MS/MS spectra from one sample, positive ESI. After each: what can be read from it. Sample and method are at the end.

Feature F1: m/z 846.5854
[846.5840,100] (C52H80NO8+ (precursor))
[184.0727,4]
[178.1070,6] (C7H16NO4+)
[133.1046,3]
[132.1017,31] (C6H14NO2+)
[105.1103,5]
[104.1068,90] (C5H14NO+)
[86.0960,4]
Assignment: [M+H]+ of DGCC 42:11, C52H79NO8; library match, given at the level the spectrum supports. Belongs to DGCC betaine lipid. Retention 1193 s.

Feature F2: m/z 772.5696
[772.5702,95] (C46H78NO8+ (precursor))
[770.5521,6]
[494.3475,2]
[184.0730,16] (C9H12O4+•)
[178.1073,7] (C7H16NO4+)
[132.1019,31] (C6H14NO2+)
[105.1102,6]
[104.1069,100] (C5H14NO+)
[86.0969,4] (C5H12N+)
Assignment: Tentative composition C46H78NO8+. Retention 1204 s.

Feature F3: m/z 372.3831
[372.3824,100] (C23H50NO2+ (precursor))
[354.3716,1]
[92.0705,1] (C3H10NO2+)
[85.1016,2] (C6H13+)
[74.0600,21] (C3H8NO+)
[71.0854,1] (C5H11+)
Assignment: Ion C23H50NO2+, likely [M+H]+ of C23H49NO2; structure open. Retention 1205 s.

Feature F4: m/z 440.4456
[440.4472,47] (C28H58NO2+ (precursor))
[438.3746,6]
[422.4335,11]
[256.2634,21] (C16H34NO+)
[202.2160,14] (C12H28NO+)
[185.2100,12]
[184.2060,100] (C12H26N+)
[184.0737,4]
Assignment: Ion C28H58NO2+, likely [M+H]+ of C28H57NO2; structure open. Retention 1203 s.

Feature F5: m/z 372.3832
[372.3829,100] (C23H50NO2+ (precursor))
[354.3732,1] (C23H48NO+ (loss of H2O))
[92.0710,1] (C3H10NO2+)
[85.1011,1] (C6H13+)
[75.0634,1]
[74.0600,23] (C3H8NO+)
[71.0855,1] (C5H11+)
Assignment: Ion C23H50NO2+, likely [M+H]+ of C23H49NO2; structure open. Retention 1188 s.

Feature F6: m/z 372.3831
[372.3834,100] (C23H50NO2+ (precursor))
[85.1019,1] (C6H13+)
[75.0634,1]
[74.0599,24] (C3H8NO+)
[71.0860,1] (C5H11+)
Assignment: Ion C23H50NO2+, likely [M+H]+ of C23H49NO2; structure open. Retention 1207 s.

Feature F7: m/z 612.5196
[612.5184,100] (C36H70NO6+ (precursor))
[610.5029,6]
[297.2068,9] (C17H29O4+)
[195.1751,8] (C13H23O+)
[177.1645,9] (C13H21+)
[149.1327,3]
[144.1017,7]
[123.1178,3]
[121.1012,4] (C9H13+)
[111.1165,3] (C8H15+)
[111.0804,3]
[109.1011,5] (C8H13+)
[99.0441,8] (C5H7O2+)
[97.1015,6] (C7H13+)
[95.0859,6] (C7H11+)
[86.0317,4]
[85.1013,3]
[85.0285,80] (C4H5O2+)
[83.0856,5] (C6H11+)
[81.0703,3] (C6H9+)
Assignment: Level 4: C36H70NO6+. Retention 1210 s.

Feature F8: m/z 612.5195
[612.5192,100] (C36H70NO6+ (precursor))
[610.5056,5]
[297.2060,10] (C17H29O4+)
[257.2484,3]
[195.1742,7] (C13H23O+)
[177.1640,8] (C13H21+)
[144.1021,8]
[135.1183,3]
[121.1010,4] (C9H13+)
[111.1175,3]
[109.1017,6] (C8H13+)
[107.0866,3]
[99.0441,5] (C5H7O2+)
[97.1013,6] (C7H13+)
[95.0863,8] (C7H11+)
[86.0322,3]
[85.0286,86] (C4H5O2+)
[83.0854,6] (C6H11+)
[81.0702,4] (C6H9+)
Assignment: The ion is best explained as C36H70NO6+. Retention 1209 s.

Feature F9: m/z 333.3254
[333.3259,100] (C22H41N2+ (precursor))
[236.2204,7]
[235.2168,39] (C15H27N2+ (loss of C7H14))
[221.2011,4] (C14H25N2+)
[136.0987,3]
Assignment: The ion is C22H41N2+. Retention 1182 s.

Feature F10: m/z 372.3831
[372.3829,100] (C23H50NO2+ (precursor))
[354.3735,1] (C23H48NO+ (loss of H2O))
[92.0711,1] (C3H10NO2+)
[85.1009,2] (C6H13+)
[74.0598,26] (C3H8NO+)
[71.0851,1]
Assignment: Ion C23H50NO2+, likely [M+H]+ of C23H49NO2; structure open. Retention 1204 s.

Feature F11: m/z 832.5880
[832.5854,88] (C48H83NO8P+ (precursor))
[706.4900,5]
[666.4595,5]
[372.3847,14] (C23H50NO2+)
[185.0766,6]
[184.0736,100] (C5H15NO4P+)
[132.1026,24] (C6H14NO2+)
[104.1072,47] (C5H14NO+)
[86.0964,4] (C5H12N+)
Assignment: Lipid: PC 40:7 (C48H82NO8P, [M+H]+). Only the total of carbons and double bonds is known. Retention 1186 s.

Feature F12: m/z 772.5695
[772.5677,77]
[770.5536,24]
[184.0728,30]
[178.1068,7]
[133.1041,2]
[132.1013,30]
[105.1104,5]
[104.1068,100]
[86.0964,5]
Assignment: No annotation. Retention 1197 s.

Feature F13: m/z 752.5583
[752.5573,96] (C43H79NO7P+ (precursor))
[750.5635,13]
[612.5418,9]
[611.5397,19] (C41H71O3+)
[484.2832,12] (C25H43NO6P+)
[393.2954,12]
[392.2923,52] (C20H43NO4P+)
[362.2771,21]
[361.2735,100] (C23H37O3+)
[307.2997,15] (C21H39O+)
[294.3162,17] (C20H40N+)
[203.1795,18] (C15H23+)
[184.0731,13] (C5H15NO4P+)
[135.1169,10] (C10H15+)
[133.1013,17] (C10H13+)
[131.0855,8] (C10H11+)
[129.0551,11] (C6H9O3+)
[121.1014,15] (C9H13+)
[119.0858,21] (C9H11+)
[109.1015,11] (C8H13+)
[107.0854,12] (C8H11+)
[105.0704,17] (C8H9+)
[97.0652,11] (C6H9O+)
[95.0856,25] (C7H11+)
[93.0702,18] (C7H9+)
[91.0546,15] (C7H7+)
[81.0702,17] (C6H9+)
[79.0545,15] (C6H7+)
Assignment: The ion is C43H79NO7P+. Class: Glycerophospholipids. Retention 1192 s.

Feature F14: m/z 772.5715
[772.5688,96] (C46H78NO8+ (precursor))
[770.5534,6]
[494.3480,3]
[184.0732,17] (C9H12O4+•)
[178.1074,7] (C7H16NO4+)
[133.1036,3]
[132.1020,32] (C6H14NO2+)
[105.1103,5]
[104.1070,100] (C5H14NO+)
[86.0965,3]
Assignment: Tentative composition C46H78NO8+. Retention 1206 s.

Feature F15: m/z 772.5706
[772.5706,96] (C46H78NO8+ (precursor))
[770.5563,8]
[494.3481,2]
[184.0733,17] (C9H12O4+•)
[178.1076,6] (C7H16NO4+)
[132.1020,30] (C6H14NO2+)
[105.1105,5]
[104.1071,100] (C5H14NO+)
[86.0966,4] (C5H12N+)
Assignment: Tentative composition C46H78NO8+. Retention 1203 s.

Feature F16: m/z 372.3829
[372.3833,100] (C23H50NO2+ (precursor))
[354.3746,1]
[92.0706,1] (C3H10NO2+)
[85.1012,1] (C6H13+)
[74.0601,23] (C3H8NO+)
[71.0852,1] (C5H11+)
Assignment: Ion C23H50NO2+, likely [M+H]+ of C23H49NO2; structure open. Retention 1191 s.

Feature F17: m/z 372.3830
[372.3834,100] (C23H50NO2+ (precursor))
[354.3738,1]
[92.0708,1] (C3H10NO2+)
[85.1012,2] (C6H13+)
[75.0631,1]
[74.0600,24] (C3H8NO+)
[71.0855,1] (C5H11+)
Assignment: Ion C23H50NO2+, likely [M+H]+ of C23H49NO2; structure open. Retention 1190 s.

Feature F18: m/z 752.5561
[752.5566,100] (C43H79NO7P+ (precursor))
[612.5424,12]
[611.5382,20]
[484.2829,12] (C25H43NO6P+)
[393.2957,11]
[392.2923,56] (C20H43NO4P+)
[362.2766,25]
[361.2738,93] (C23H37O3+)
[307.2998,16] (C21H39O+)
[294.3158,19] (C20H40N+)
[203.1791,17] (C15H23+)
[184.0732,10] (C5H15NO4P+)
[168.0785,7] (C5H15NO3P+)
[135.1167,9] (C10H15+)
[133.1014,13] (C10H13+)
[129.0543,12] (C6H9O3+)
[121.1011,16] (C9H13+)
[119.0853,21] (C9H11+)
[109.1007,11] (C8H13+)
[107.0859,12] (C8H11+)
[105.0695,11] (C8H9+)
[97.0645,9] (C6H9O+)
[95.0855,20] (C7H11+)
[93.0699,16] (C7H9+)
[91.0542,17] (C7H7+)
[81.0701,15] (C6H9+)
[79.0542,11] (C6H7+)
[67.0541,8] (C5H7+)
Assignment: The ion is C43H79NO7P+. Class: Glycerophospholipids. Retention 1180 s.

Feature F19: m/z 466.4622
[466.4610,45] (C30H60NO2+ (precursor))
[448.4499,10]
[202.2168,11] (C12H28NO+)
[185.2088,13]
[184.2060,100] (C12H26N+)
[83.0857,4] (C6H11+)
Assignment: The ion is C30H60NO2+. Class: Fatty Acyls. Retention 1210 s.

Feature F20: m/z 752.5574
[752.5560,96] (C43H79NO7P+ (precursor))
[750.5617,11]
[611.5374,23]
[572.5040,9] (C37H66NO3+)
[484.2798,12]
[393.2940,10]
[392.2919,54] (C20H43NO4P+)
[362.2751,21]
[361.2729,100] (C23H37O3+)
[307.2998,12] (C21H39O+)
[294.3148,19]
[203.1796,17] (C15H23+)
[184.0727,14] (C5H15NO4P+)
[135.1161,10] (C10H15+)
[133.1008,15] (C10H13+)
[131.0849,11] (C10H11+)
[129.0545,12] (C6H9O3+)
[121.1017,14] (C9H13+)
[119.0852,22] (C9H11+)
[109.1012,14] (C8H13+)
[107.0849,18] (C8H11+)
[105.0696,9] (C8H9+)
[97.0646,13] (C6H9O+)
[95.0854,27] (C7H11+)
[93.0696,19] (C7H9+)
[91.0543,14] (C7H7+)
[81.0698,16] (C6H9+)
[79.0545,12] (C6H7+)
Assignment: The ion is C43H79NO7P+. Class: Glycerophospholipids. Retention 1193 s.

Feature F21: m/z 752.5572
[752.5547,100] (C43H79NO7P+ (precursor))
[612.5405,9]
[611.5388,25] (C41H71O3+)
[484.2818,13] (C25H43NO6P+)
[393.2943,13]
[392.2929,51] (C20H43NO4P+)
[362.2777,20]
[361.2733,91] (C23H37O3+)
[330.2802,8] (C22H36NO+)
[307.2988,14]
[294.3158,22] (C20H40N+)
[203.1796,13] (C15H23+)
[184.0736,10] (C5H15NO4P+)
[145.1015,9] (C11H13+)
[135.1174,9] (C10H15+)
[133.1011,11] (C10H13+)
[129.0543,11] (C6H9O3+)
[121.1013,15] (C9H13+)
[119.0854,19] (C9H11+)
[109.1012,11] (C8H13+)
[107.0851,16] (C8H11+)
[105.0696,10] (C8H9+)
[97.0648,11] (C6H9O+)
[95.0851,21] (C7H11+)
[93.0697,20] (C7H9+)
[91.0541,18] (C7H7+)
[81.0700,18] (C6H9+)
[79.0542,11] (C6H7+)
Assignment: Formula only (level 4): ion C43H79NO7P+; adduct uncertain. Retention 1179 s.

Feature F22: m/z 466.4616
[466.4604,42] (C30H60NO2+ (precursor))
[448.4490,9]
[202.2157,10]
[185.2095,11]
[184.2061,100] (C12H26N+)
[97.1016,5] (C7H13+)
[83.0855,4]
[69.0695,5] (C5H9+)
Assignment: The ion is C30H60NO2+. Class: Fatty Acyls. Retention 1211 s.

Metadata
Organism: Orbicella faveolata
Acquired on: impact II
Preparation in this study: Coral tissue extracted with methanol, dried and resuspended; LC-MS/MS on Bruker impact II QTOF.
Time: Winter
Material: coral tissue extract
Health: SCTLD present
Setting: Sand
Data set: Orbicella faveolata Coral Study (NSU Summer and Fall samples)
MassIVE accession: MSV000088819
